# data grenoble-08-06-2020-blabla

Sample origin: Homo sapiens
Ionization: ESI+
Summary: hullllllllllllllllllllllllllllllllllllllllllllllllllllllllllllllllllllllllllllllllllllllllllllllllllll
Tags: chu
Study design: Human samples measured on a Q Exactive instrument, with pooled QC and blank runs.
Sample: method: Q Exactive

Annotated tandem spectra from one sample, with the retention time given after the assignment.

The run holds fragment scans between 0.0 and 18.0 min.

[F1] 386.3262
strong (>30%): 85.0289 [C4H5O2+] 386.3256 [precursor]
medium (5-30%): 60.0815 [C3H10N+]
weak (<5%): 356.2288 365.2337
Annotation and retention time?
acylcarnitine; CAR 15:0; C22H43NO4; [M+H]+. Observed at 9.4 min.

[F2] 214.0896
strong (>30%): 151.0991 [C9H13NO+•] 136.0756 [C8H10NO+ (C2H6OS lost)]
weak (<5%): 214.0896 [precursor]
Annotation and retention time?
Ion C10H16NO2S+, likely [M+H]+ of C10H15NO2S; structure open. Class: Pyridines and derivatives. Observed at 4.7 min.
Ranked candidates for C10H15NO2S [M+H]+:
4-methoxy-3,5-dimethyl-2-(methylsulfinylmethyl)pyridine, COc1c(C)cnc(CS(C)=O)c1C: 0.45
not listed: 0.55

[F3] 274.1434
strong (>30%): 274.1430 [precursor]
medium (5-30%): 228.1381 [C15H18NO+ (CH2O2 lost)] 110.0966 [C7H12N+] 123.0442 [C7H7O2+] 119.0490 [C8H7O+] 107.0493 [C7H7O+]
weak (<5%): 147.0440 [C9H7O2+] 172.0755 [C11H10NO+] 95.0494 [C6H7O+] 105.0700 [C8H9+] 121.0886 165.0544 [C9H9O3+] 91.0546 [C7H7+] 93.0700 [C7H9+] 133.0645 [C9H9O+] 168.1007 216.1237 122.0964 [C8H12N+]
Which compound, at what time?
Ion formula C16H20NO3+; adduct and structure open. Observed at 4.9 min.

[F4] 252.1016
strong (>30%): 119.0493 [C8H7O+] 252.1015 [precursor]
medium (5-30%): 135.0441 [C8H7O2+] 91.0547 [C7H7+]
Identity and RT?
Ion formula C16H14NO2+; adduct and structure open. Observed at 9.4 min.

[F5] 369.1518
strong (>30%): 369.1513 [precursor]
medium (5-30%): 193.1199 [C10H18NaO2+] 147.1167 [C11H15+] 161.1324 [C12H17+] 81.0705 [C6H9+] 95.0860 [C7H11+] 109.1015 [C8H13+] 135.1169 [C10H15+]
weak (<5%): 83.0862 [C6H11+] 67.0549 [C5H7+] 93.0704 [C7H9+] 105.0701 [C8H9+] 69.0706 [C5H9+] 107.0858 [C8H11+] 175.1483 [C13H19+] 57.0708 [C4H9+] 119.0857 [C9H11+] 133.1010 [C10H13+]
What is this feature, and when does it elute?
Ion C16H26NaO8+, likely [M+Na]+ of C16H26O8; structure open. Observed at 5.5 min.

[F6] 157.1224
strong (>30%): 69.0706 [C5H9+ (C4H8O2 lost)] 125.0026 55.0550 [C4H7+] 93.0703 [C7H9+ (C2H8O2 lost)] 95.0860 [C7H11+ (C2H6O2 lost)] 97.0652 [C6H9O+ (C3H8O lost)] 83.0497 [C5H7O+ (C4H10O lost)] 97.1015 [C7H13+ (C2H4O2 lost)] 139.1116 [C9H15O+ (H2O lost)] 83.0861 [C6H11+ (C3H6O2 lost)]
medium (5-30%): 67.0549 [C5H7+ (C4H10O2 lost)] 157.1221 [precursor] 79.0549 [C6H7+ (C3H10O2 lost)] 81.0704 [C6H9+ (C3H8O2 lost)] 111.0808 [C7H11O+ (C2H6O lost)] 139.0753 97.0078 121.1013 [C9H13+ (2 H2O lost)]
Annotation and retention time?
Ion C9H17O2+, likely [M+H]+ of C9H16O2; structure open. Observed at 4.5 min.

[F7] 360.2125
strong (>30%): 72.0814 [C4H10N+] 229.1180 [C10H17N2O4+] 360.2111 [precursor] 201.1231 [C9H17N2O3+]
medium (5-30%): 86.0969 [C5H12N+] 102.0552 [C4H8NO2+] 243.1333 84.0450 [C4H6NO+] 132.1020 [C6H14NO2+] 55.0550 [C4H7+] 197.1283 [C10H17N2O2+] 261.1441
Annotation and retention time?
Ion C16H30N3O6+, likely [M+H]+ of C16H29N3O6; structure open. Observed at 5.0 min.

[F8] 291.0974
strong (>30%): 291.0976 [precursor] 245.0919 [C13H13N2O3+ (CH2O2 lost)] 160.0756 [C10H10NO+] 158.0600 [C10H8NO+]
medium (5-30%): 199.0865 [C12H11N2O+ (C2H4O4 lost)] 100.0397 [C4H6NO2+] 146.0601 [C9H8NO+] 146.0449 [C5H8NO4+] 132.0807 [C9H10N+] 132.0444 [C8H6NO+] 130.0652 [C9H8N+] 201.1020 [C12H13N2O+ (C2H2O4 lost)] 114.0551 [C5H8NO2+] 247.1078 [C13H15N2O3+ (CO2 lost)] 68.0501 [C4H6N+] 157.0756 [C10H9N2+] 118.0652 [C8H8N+]
weak (<5%): 142.0653 [C10H8N+]
What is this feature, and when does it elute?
Ion C14H15N2O5+, likely [M+H]+ of C14H14N2O5; structure open. Observed at 4.7 min.

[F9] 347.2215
strong (>30%): 347.2212 [precursor] 165.0909 [C10H13O2+] 203.1065 [C13H15O2+] 329.2106
medium (5-30%): 149.0961 [C10H13O+] 311.2000 205.1221 [C13H17O2+] 177.0911 [C11H13O2+] 189.0909 [C12H13O2+] 81.0705 [C6H9+] 217.1221 [C14H17O2+] 107.0858 [C8H11+] 93.0704 [C7H9+] 175.1116 [C12H15O+] 95.0859 [C7H11+] 55.0551 [C4H7+] 191.1065 [C12H15O2+] 69.0706 [C5H9+]
Annotation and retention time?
Ion C21H31O4+, likely [M+H]+ of C21H30O4; structure open. Observed at 6.8 min.
Ranked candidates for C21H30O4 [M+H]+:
Cc1c(C)c2c(c(C)c1O)C=CC(C)(CCCC(C)CCC(=O)O)O2 (in silico): 0.13
not listed: 0.87

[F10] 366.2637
strong (>30%): 138.0548 [C7H8NO2+] 366.2633 [precursor] 85.0289 [C4H5O2+]
medium (5-30%): 168.0653 [C8H10NO3+] 96.0448 [C5H6NO+] 126.0550 [C6H8NO2+] 60.0816 [C3H10N+] 204.0861 93.0702 [C7H9+] 79.0548 [C6H7+]
weak (<5%): 98.0602 [C5H8NO+]
Identity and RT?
Ion formula C21H36NO4+; adduct and structure open. Observed at 7.6 min.

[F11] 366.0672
strong (>30%): 132.0808 [C9H10N+]
medium (5-30%): 91.0547 [C7H7+ benzyl/tropylium] 117.0573 [C8H7N+•] 366.0682 [precursor] 85.0289
weak (<5%): 138.0548
Identity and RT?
[M+H]+ of Indapamide (C16H16ClN3O3S); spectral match. CC1Cc2ccccc2N1NC(=O)c1ccc(Cl)c(S(N)(=O)=O)c1. Compound class: Benzenoids / Benzene and substituted derivatives. Observed at 6.8 min.

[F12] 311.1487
strong (>30%): 311.1481 [precursor] 107.0858 [C8H11+] 93.0703 [C7H9+] 293.1376 265.1429
medium (5-30%): 135.1167 [C10H15+] 81.0704 [C6H9+] 105.0701 [C8H9+] 247.1324 163.1115 [C11H15O+] 283.1534 95.0859 [C7H11+] 123.0804 [C8H11O+] 223.1324 121.1012 [C9H13+] 119.0855 [C9H11+] 275.1271 133.1011 [C10H13+]
What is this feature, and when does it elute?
Ion formula C16H23O6+; adduct and structure open. Observed at 5.5 min.
Ranked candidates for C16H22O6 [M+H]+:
CC1=C(C(=O)O)OC2OC3(C)CCC4C(C)CCC1C24OO3: 0.18
CC1CCC2C(C3CO3)C(=O)OC3OC4(C)CCC1C32OO4: 0.09
not listed: 0.73

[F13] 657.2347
strong (>30%): 657.2339 [precursor] 138.0549 [C7H8NO2+]
medium (5-30%): 121.0285 [C7H5O2+] 274.0919 96.0450 [C5H6NO+] 292.1024 366.1396 167.0340 [C8H7O4+] 168.0655 [C8H10NO3+] 126.0550 [C6H8NO2+] 204.0864 [C8H14NO5+] 197.0441 60.0452 186.0762 [C8H12NO4+] 144.0653 [C6H10NO3+] 98.0607 [C5H8NO+]
weak (<5%): 179.0338 [C9H7O4+] 196.0606 [C9H10NO4+]
Identity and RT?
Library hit: 3'-SLN; C25H42N2O19; [M+H-H2O]+; C1(OC2C(CO)OC(O)C(NC(C)=O)C2O)OC(CO)C(O)C(OC2(C(=O)O)CC(O)C(NC(C)=O)C(C(O)C(O)CO)O2)C1O. Isomers are not excluded. Observed at 6.1 min.

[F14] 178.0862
strong (>30%): 132.0807 [C9H10N+ (CH2O2 lost)]
medium (5-30%): 178.0860 [precursor] 119.0493 [C8H7O+ (C2H5NO lost)]
Identity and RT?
Ion C10H12NO2+, likely [M+H]+ of C10H11NO2; structure open. Observed at 5.8 min.
Ranked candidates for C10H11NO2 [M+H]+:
1,2,3,4-Tetrahydroisoquinoline-3-carboxylic acid, O=C(O)C1Cc2ccccc2CN1: 0.12
O=C(O)C1NCCc2ccccc21: 0.03
not listed: 0.85

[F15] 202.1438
strong (>30%): 88.0398 [C3H6NO2+] 144.1018 [C7H14NO2+ (C3H6O lost)]
medium (5-30%): 98.0968 [C6H12N+] 156.1382 [C9H18NO+ (CH2O2 lost)] 202.1438 [precursor] 184.0963
weak (<5%): 161.0025 116.1071 [C6H14NO+ (C4H6O2 lost)] 116.0343 [C4H6NO3+ (C6H14 lost)] 142.0861 [C7H12NO2+ (C3H8O lost)]
Identity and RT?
Ion C10H20NO3+, likely [M+H]+ of C10H19NO3; structure open. Class: Carboxylic acids and derivatives. Observed at 4.7 min.
Ranked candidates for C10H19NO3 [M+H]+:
CC(=O)CCNC(CC(C)C)C(=O)O (in silico): 0.21
not listed: 0.79

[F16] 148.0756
strong (>30%): 148.0755 [precursor]
medium (5-30%): 133.0519 [C8H7NO+•] 120.0809 [C8H10N+ (CO lost)] 138.0343
weak (<5%): 97.0077 130.0650 [C9H8N+ (H2O lost)] 105.0701 [C8H9+ (HNCO lost)] 129.9693
Which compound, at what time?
Ion C9H10NO+, likely [M+H]+ of C9H9NO; structure open. Class: Indoles and derivatives. Observed at 5.9 min.
Ranked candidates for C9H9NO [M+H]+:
3-methyl-2-oxindole, CC1C(O)=Nc2ccccc21: 0.24
3-methyl-1H-indol-5-ol, Cc1c[nH]c2ccc(O)cc12: 0.04
not listed: 0.72

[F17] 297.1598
strong (>30%): 297.1593 [precursor] 110.0967 [C7H12N+] 168.1018 [C9H14NO2+]
medium (5-30%): 124.1121 [C8H14N+] 146.0600 [C9H8NO+] 130.0651 [C9H8N+] 188.0704 [C11H10NO2+] 107.0858 [C8H11+] 256.2631
weak (<5%): 144.0806 [C10H10N+] 118.0654 [C8H8N+] 105.0701 [C8H9+] 122.0965 [C8H12N+] 79.0548 [C6H7+] 81.0705 [C6H9+] 251.1548 [C17H19N2+ (CH2O2 lost)] 159.0920 [C10H11N2+]
Annotation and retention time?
Ion formula C18H21N2O2+; adduct and structure open. Observed at 5.3 min.

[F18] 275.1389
strong (>30%): 144.0807 [C10H10N+] 217.0969 [C12H13N2O2+ (C3H6O lost)]
medium (5-30%): 188.0703 [C11H10NO2+ (C4H9NO lost)] 146.0598 [C9H8NO+] 275.1383 [precursor] 132.0808 [C9H10N+] 118.0653 [C8H8N+] 171.0917 [C11H11N2+]
Identity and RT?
Ion C15H19N2O3+, likely [M+H]+ of C15H18N2O3; structure open. Class: Carboxylic acids and derivatives. Observed at 5.1 min.
Ranked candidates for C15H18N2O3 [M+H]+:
CC(=O)CCNC(Cc1c[nH]c2ccccc12)C(=O)O (in silico): 0.21
not listed: 0.79

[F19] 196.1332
strong (>30%): 196.1331 [precursor] 150.1276 [C10H16N+ (CH2O2 lost)]
medium (5-30%): 121.0285 150.0916 [C9H12NO+ (C2H6O lost)] 137.0597 [C8H9O2+ (C3H9N lost)]
weak (<5%): 179.0702
Identity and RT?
Ion formula C11H18NO2+; adduct and structure open. Observed at 4.8 min.

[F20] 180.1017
strong (>30%): 180.1019 [precursor]
medium (5-30%): 120.0809 [C8H10N+ (C2H4O2 lost)] 121.0887 [C8H11N+•] 56.9656 162.0908
weak (<5%): 105.0337 [C7H5O+ (C3H9NO lost)] 96.9955 97.9918 134.0963 [C9H12N+ (CH2O2 lost)] 60.0814 [C3H10N+] 107.0730 [C7H9N+•] 116.0018 116.9720 174.9855 122.0683 152.0701 121.0654 [C8H9O+ (C2H5NO lost)] 138.0908
Identity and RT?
Ion formula C10H14NO2+; adduct and structure open. Observed at 6.1 min.

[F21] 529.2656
strong (>30%): 136.0757 [C8H10NO+] 529.2648 [precursor]
medium (5-30%): 86.0970 [C5H12N+] 223.1075 [C11H15N2O3+] 329.1493 91.0547 [C7H7+] 119.0493 [C8H7O+] 120.0810 [C8H10N+]
weak (<5%): 166.0862 [C9H12NO2+]
Which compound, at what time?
Ion C27H37N4O7+, likely [M+H]+ of C27H36N4O7; structure open. Class: Polypeptides. Observed at 5.2 min.
Ranked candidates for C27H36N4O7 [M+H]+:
CC(C)CC(N)C(=O)NC(CO)C(=O)NC(Cc1ccc(O)cc1)C(=O)NC(Cc1ccccc1)C(=O)O (in silico): 0.17
not listed: 0.83

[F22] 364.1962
strong (>30%): 135.1167 [C10H15+] 153.1273 [C10H17O+] 107.0858 [C8H11+] 93.0703 [C7H9+] 311.1483
medium (5-30%): 141.0181 [C6H5O4+] 95.0859 [C7H11+] 85.0289 [C4H5O2+] 81.0704 [C6H9+] 137.1324 [C10H17+] 347.1696 293.1376 95.0132 [C5H3O2+] 159.0285 [C6H7O5+] 113.0235 [C5H5O3+] 265.1427 283.1534
weak (<5%): 91.0546 [C7H7+]
Identity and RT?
Ion C16H30NO8+, likely [M+NH4]+ of C16H26O8; structure open. Observed at 5.5 min.

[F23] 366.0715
strong (>30%): 366.0715 [precursor] 92.0500
medium (5-30%): 122.0602 [C7H8NO+]
weak (<5%): 152.0705 [C8H10NO2+] 65.0393 318.0680 293.0726 336.0248 140.0705 [C7H10NO2+] 333.0914 216.0168 289.0657 [C14H13N2O3S+ (C2HF2N lost)]
What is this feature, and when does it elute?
Ion formula C16H14F2N3O3S+; adduct and structure open. Class: Benzimidazoles. Observed at 6.2 min.

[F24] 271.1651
strong (>30%): 130.0498 [C5H8NO3+] 84.0449 [C4H6NO+] 147.0763 [C5H11N2O3+] 129.0657 [C5H9N2O2+]
medium (5-30%): 271.1681 [precursor] 55.0550 [C4H7+] 125.0960 [C8H13O+] 97.1016 [C7H13+] 101.0714 [C4H9N2O+] 144.0657 83.0859 [C6H11+] 83.0606 [C4H7N2+] 81.0704 [C6H9+] 69.0705 [C5H9+] 254.1377 67.0548 [C5H7+] 142.1227 [C8H16NO+] 95.0860
What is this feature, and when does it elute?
C13H22N2O4, seen as [M+H]+: FA 8:1 amide of glutamine. Double-bond position and branching are not determined. Observed at 5.6 min.

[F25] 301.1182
strong (>30%): 124.0394 [C6H6NO2+] 259.1074 301.1180 [precursor] 108.0447 [C6H6NO+] 283.1072
medium (5-30%): 96.0448 [C5H6NO+] 166.0497 [C8H8NO3+] 136.0757 [C8H10NO+] 94.0656 [C6H8N+] 93.0577
weak (<5%): 109.0522
What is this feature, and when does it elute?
Ion C16H17N2O4+, likely [M+H]+ of C16H16N2O4; structure open. Class: Benzene and substituted derivatives. Observed at 5.0 min.
Ranked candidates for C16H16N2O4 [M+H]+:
N-[4-(5-acetamido-2-hydroxyphenoxy)phenyl]acetamide, CC(=O)Nc1ccc(Oc2cc(NC(C)=O)ccc2O)cc1: 0.17
N-[4-(4-acetamido-2-hydroxyphenoxy)phenyl]acetamide, CC(=O)Nc1ccc(Oc2ccc(NC(C)=O)cc2O)cc1: 0.13
CC(=O)Nc1ccc(Oc2ccc(NC(C)=O)c(O)c2)cc1 (in silico): 0.03
not listed: 0.67

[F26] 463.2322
strong (>30%): 463.2318 [precursor] 191.1065 [C12H15O2+] 287.2000 141.0181 [C6H5O4+] 205.1220 [C13H17O2+]
medium (5-30%): 217.1221 [C14H17O2+] 85.0289 [C4H5O2+] 95.0132 [C5H3O2+] 149.0596 [C9H9O2+] 165.0908 [C10H13O2+] 163.0751 [C10H11O2+] 113.0234 [C5H5O3+] 245.1530 73.0290 [C3H5O2+] 131.0343 [C5H7O4+] 175.0751 [C11H11O2+]
weak (<5%): 203.1059 231.1378 [C15H19O2+]
Which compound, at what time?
Ion formula C25H35O8+; adduct and structure open. Observed at 8.2 min.

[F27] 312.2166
strong (>30%): 85.0289 [C4H5O2+] 312.2164 [precursor]
medium (5-30%): 60.0815 [C3H10N+] 67.0548 [C5H7+] 109.1013 [C8H13+]
What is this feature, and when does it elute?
Ion formula C17H30NO4+; adduct and structure open. Class: Fatty Acyls. Observed at 5.8 min.

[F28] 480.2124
strong (>30%): 480.2125 [precursor] 91.0547 [C7H7+] 315.0969
medium (5-30%): 148.1119 [C10H14N+] 359.1231 166.1226 [C10H16NO+] 226.0861 [C14H12NO2+]
weak (<5%): 301.0940 105.0701 [C8H9+] 298.0948 254.0805 268.0962 269.1045 299.0787 283.0702 210.0914 [C14H12NO+] 315.0599 299.1388
Annotation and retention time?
Nicardipine, C26H29N3O6, [M+H]+, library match (level 2). SMILES COC(=O)C1=C(C)NC(C)=C(C(=O)OCCN(C)Cc2ccccc2)C1c1cccc([N+](=O)[O-])c1 Could also be COC(=O)C1=C(C)N=C(C)C(C(=O)OCCN(C)Cc2ccccc2)C1c1cccc([N+](=O)[O-])c1. Observed at 5.9 min.
